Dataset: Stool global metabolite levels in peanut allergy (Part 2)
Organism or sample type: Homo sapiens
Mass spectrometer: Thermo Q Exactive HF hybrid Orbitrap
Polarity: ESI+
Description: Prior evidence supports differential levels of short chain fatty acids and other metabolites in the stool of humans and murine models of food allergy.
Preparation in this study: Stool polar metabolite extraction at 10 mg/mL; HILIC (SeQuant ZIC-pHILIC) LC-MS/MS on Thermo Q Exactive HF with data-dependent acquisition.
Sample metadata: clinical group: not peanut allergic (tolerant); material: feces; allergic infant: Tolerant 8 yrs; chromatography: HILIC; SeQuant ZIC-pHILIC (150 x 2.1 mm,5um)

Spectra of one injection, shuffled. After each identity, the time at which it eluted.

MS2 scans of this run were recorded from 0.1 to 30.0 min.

{"Title": "S1", "PrecursorCharge": "1+", "SelectedIonMz": 207.1497, "ions": [[207.149, 67, "precursor"], [190.123, 100, "C12H16NO+ (NH3 lost)"], [107.882, 2], [91.055, 45, "C7H7+ (C5H12N2O lost)"], [82.077, 3], [82.072, 2], [73.066, 5], [72.082, 37, "C4H10N+ (C8H9NO lost)"]]}
Interpretation: Likely formula C12H18N2O ([M+H]+, ion C12H19N2O+). RT 12.6 min.
Structure candidates for C12H18N2O [M+H]+, most likely first: N-(4-aminobutyl)-2-phenylacetamide, NCCCCNC(=O)Cc1ccccc1 (in silico) 0.22; not listed 0.78

{"Title": "S2", "PrecursorCharge": "1+", "SelectedIonMz": 189.0985, "ions": [[189.098, 46, "precursor"], [172.072, 5, "C6H10N3O3+ (NH3 lost)"], [147.077, 16, "C5H11N2O3+ (CH2N2 lost)"], [129.103, 3], [114.067, 100, "C4H8N3O+ (C2H5NO2 lost)"], [84.082, 5, "C5H10N+ (CH3N3O3 lost)"], [78.088, 2], [78.084, 3], [78.021, 2], [77.997, 3]]}
Interpretation: Likely formula C6H12N4O3 ([M+H]+, ion C6H13N4O3+). Class: Carboxylic acids and derivatives. RT 12.5 min.
Structure candidates for C6H12N4O3 [M+H]+, most likely first: 2-[[2-[carbamimidoyl(methyl)amino]acetyl]amino]acetic acid, CN(CC(=O)NCC(=O)O)C(=N)N (in silico) 0.19; not listed 0.81

{"Title": "S3", "PrecursorCharge": "1+", "SelectedIonMz": 315.1554, "ions": [[315.155, 100, "precursor"], [300.317, 1], [297.147, 3], [270.134, 2, "C13H20NO5+ (CH3NO lost)"], [267.134, 4, "C13H19N2O4+ (CH4O2 lost)"], [186.076, 14, "C8H12NO4+ (C6H11NO2 lost)"], [168.066, 5, "C8H10NO3+ (C6H13NO3 lost)"], [138.055, 3, "C7H8NO2+ (C7H15NO4 lost)"], [130.086, 13, "C6H12NO2+ (C8H11NO4 lost)"], [122.060, 8, "C7H8NO+ (C7H15NO5 lost)"], [109.053, 2], [84.081, 41, "C5H10N+"], [67.055, 4, "C5H7+"], [56.050, 4, "C3H6N+"]]}
Interpretation: Ion formula C14H23N2O6+; adduct and structure open. RT 12.6 min.

{"Title": "S4", "PrecursorCharge": "1+", "SelectedIonMz": 319.1613, "ions": [[319.161, 100, "precursor"], [302.135, 4, "C12H20N3O6+ (NH3 lost)"], [301.152, 2, "C12H21N4O5+ (H2O lost)"], [300.319, 1], [274.140, 2, "C11H20N3O5+ (CH3NO lost)"], [256.129, 3, "C11H18N3O4+ (CH5NO2 lost)"], [204.098, 11, "C7H14N3O4+ (C5H9NO2 lost)"], [175.119, 3, "C6H15N4O2+ (C6H8O4 lost)"], [116.071, 6, "C5H10NO2+"], [98.060, 1, "C5H8NO+"], [71.050, 1], [70.066, 32, "C4H8N+"], [68.050, 1], [60.056, 1]]}
Interpretation: Likely formula C12H22N4O6 ([M+H]+, ion C12H23N4O6+). RT 13.6 min.
Structure candidates for C12H22N4O6 [M+H]+, most likely first: Imidazolone A, NC(CCCN=C1NC(=O)C(CC(O)C(O)CO)N1)C(=O)O 0.11; NC1=NC(CC(O)C(O)CO)C(=O)N1CCCC(N)C(=O)O 0.10; NC(CCCN=C1NC(C(=O)O)CC(C(O)CO)N1)C(=O)O (in silico) 0.03; NC(CCCN=C1NCC(C(=O)C(O)C(O)CO)N1)C(=O)O (in silico) 0.03; not listed 0.73

{"Title": "S5", "PrecursorCharge": "1+", "SelectedIonMz": 185.0558, "ions": [[168.029, 100, "C7H6NO4+ (NH3 lost)"], [140.035, 18, "C6H6NO3+ (CH3NO lost)"], [94.029, 15, "C5H4NO+ (C2H5NO3 lost)"], [86.112, 2], [77.942, 2]]}
Interpretation: Ion formula C7H9N2O4+; adduct and structure open. RT 12.5 min.
Structure candidates for C7H5NO4 [M+NH4]+, most likely first: 2,6-Pyridinedicarboxylic acid, O=C(O)c1cccc(C(=O)O)n1 0.30; not listed 0.70

{"Title": "S6", "PrecursorCharge": "1+", "SelectedIonMz": 276.1554, "ions": [[276.156, 73, "precursor"], [258.145, 82, "C11H20N3O4+ (H2O lost)"], [258.112, 3], [240.135, 11], [222.124, 4], [157.098, 3], [147.113, 19, "C6H15N2O2+ (C5H7NO3 lost)"], [130.087, 11, "C6H12NO2+ (C5H10N2O3 lost)"], [129.102, 43, "C6H13N2O+ (C5H9NO4 lost)"], [102.056, 3], [101.108, 5, "C5H13N2+ (C6H9NO5 lost)"], [84.081, 100, "C5H10N+ (C6H12N2O5 lost)"], [84.045, 24], [56.051, 4, "C3H6N+"]]}
Interpretation: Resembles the [M+H]+ spectrum of Lysyl-serine (NCCCCC(N)C(=O)NC(CO)C(=O)O, m/z 234.1448); the precursor differs by +C2H2O. That gives C11H21N3O5 ([M+H]+). The scaffold is a hypothesis. RT 13.6 min.

{"Title": "S7", "PrecursorCharge": "1+", "SelectedIonMz": 247.1403, "ions": [[247.140, 100, "precursor"], [229.130, 6, "C9H17N4O3+ (H2O lost)"], [202.119, 5, "C8H16N3O3+ (CH3NO lost)"], [159.077, 5], [158.092, 6, "C6H12N3O2+ (C3H7NO2 lost)"], [133.098, 8, "C5H13N2O2+ (C4H6N2O2 lost)"], [132.077, 10, "C4H10N3O2+ (C5H9NO2 lost)"], [124.087, 2], [116.071, 15, "C5H10NO2+ (C4H9N3O2 lost)"], [115.087, 5, "C5H11N2O+ (C4H8N2O3 lost)"], [115.051, 2, "C4H7N2O2+ (C5H12N2O2 lost)"], [114.066, 3], [72.082, 2, "C4H10N+ (C5H9N3O4 lost)"], [70.066, 44, "C4H8N+ (C5H11N3O4 lost)"]]}
Interpretation: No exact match. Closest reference: Targinine, CNC(=N)NCCCC(N)C(=O)O ([M+H]+ 189.1346), shifted by +58.0055 (+C2H2O2). Ion C9H19N4O4+, neutral C9H18N4O4. The scaffold is a hypothesis. RT 13.4 min.
